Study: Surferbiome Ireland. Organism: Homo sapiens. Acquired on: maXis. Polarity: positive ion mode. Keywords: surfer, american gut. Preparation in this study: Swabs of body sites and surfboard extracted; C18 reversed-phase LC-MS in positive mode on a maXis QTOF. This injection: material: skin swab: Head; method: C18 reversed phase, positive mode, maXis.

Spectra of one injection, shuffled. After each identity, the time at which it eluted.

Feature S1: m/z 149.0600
over 30%: 105.0329 [C7H5O+ (loss of C2H4O)] 149.0607 [C9H9O2+ (precursor)]
10 to 30%: 91.0533 [C7H7+ (loss of C2H2O2)] 119.9605
up to 10%: 90.1036
ID: Likely formula C9H8O2 ([M+H]+, ion C9H9O2+). (p = 0.97). RT 9.0 min.
Possible structures for C9H8O2 [M+H]+ (probability): Vinyl benzoate, C=COC(=O)c1ccccc1 30% | 4,4a-dihydrochromen-7-one, O=C1C=CC2CC=COC2=C1 5% | other 65%

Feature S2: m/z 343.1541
over 30%: 149.0596 [C9H9O2+] 163.0748 [C10H11O2+]
10 to 30%: 91.0552 [C7H7+] 97.0636 105.0342 [C7H5O+] 164.0784 177.0932 255.2414
up to 10%: 78.9486 150.0610
ID: Likely formula C20H22O5 ([M+H]+, ion C20H23O5+). (p = 0.97). RT 5.7 min.
Possible structures for C20H22O5 [M+H]+ (probability): Di(propylene glycol) dibenzoate, CC(COCC(C)OC(=O)c1ccccc1)OC(=O)c1ccccc1 43% | 2-(2-benzoyloxypropoxy)propyl benzoate, CC(COC(=O)c1ccccc1)OCC(C)OC(=O)c1ccccc1 3% | other 54%

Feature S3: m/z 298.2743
over 30%: 239.2372 [C16H31O+ (loss of C2H5NO)] 257.2482 [C16H33O2+ (loss of C2H3N)]
10 to 30%: 258.2514 275.2581
up to 10%: 95.0856 [C7H11+] 97.0995 109.1011 [C8H13+] 137.1334 [C10H17+] 240.2406 276.2595
ID: Composition C18H36NO2+; not identified further. (p = 0.95). RT 7.7 min.

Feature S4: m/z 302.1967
over 30%: 267.1588 [C15H23O4+ (loss of H2O + NH3)]
10 to 30%: 209.1168 [C12H17O3+ (loss of C3H11NO2)] 210.1215 231.1387 [C15H19O2+ (loss of H9NO3)] 249.1497 [C15H21O3+ (loss of 2 H2O + NH3)] 268.1638
up to 10%: 167.1068 [C10H15O2+] 189.1251 191.1045 250.1510
ID: Likely formula C15H24O5 ([M+NH4]+, ion C15H28NO5+). (p = 0.94). RT 3.2 min.

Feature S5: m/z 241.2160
over 30%: 97.1009 [C7H13+] 139.1106 153.1271 [C10H17O+ (loss of C5H12O)] 205.1943 [C15H25+ (loss of 2 H2O)] 223.2069 [C15H27O+ (loss of H2O)]
10 to 30%: 97.0653 [C6H9O+] 121.1008 [C9H13+] 140.1151 224.2081 241.2158 [C15H29O2+ (precursor)]
ID: Likely formula C15H28O2 ([M+H]+, ion C15H29O2+). (p = 0.91). RT 7.0 min.

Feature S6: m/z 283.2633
over 30%: 153.1284 [C10H17O+] 247.2414 [C18H31+ (loss of 2 H2O)] 265.2537 [C18H33O+ (loss of H2O)] 283.2629 [C18H35O2+ (precursor)]
10 to 30%: 135.1157 139.1107 [C9H15O+] 149.1337 167.1406 191.1772 266.2529
ID: Composition C18H35O2+; not identified further. (p = 1.00). RT 7.9 min.

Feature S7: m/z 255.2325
over 30%: 97.1017 [C7H13+] 149.1315 163.1471 167.1430 [C11H19O+ (loss of C5H12O)] 219.2114 [C16H27+ (loss of 2 H2O)] 237.2218 [C16H29O+ (loss of H2O)] 238.2274 255.2351
10 to 30%: 125.0955 [C8H13O+] 135.1162 [C10H15+]
ID: Composition C16H31O2+; not identified further. (p = 1.00). RT 7.3 min.

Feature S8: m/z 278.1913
over 30%: 278.1913 [C20H24N+ (precursor)]
10 to 30%: 191.0850 [C15H11+ (loss of C5H13N)] 233.1325 [C18H17+ (loss of C2H7N)]
up to 10%: 91.0547 [C7H7+] 105.0700 [C8H9+] 117.0694 [C9H9+] 192.0889 204.0932 [C16H12+•] 205.1013 [C16H13+ (loss of C4H11N)] 218.1094 [C17H14+•]
ID: Composition C20H24N+; not identified further. (p = 1.00). RT 4.2 min.
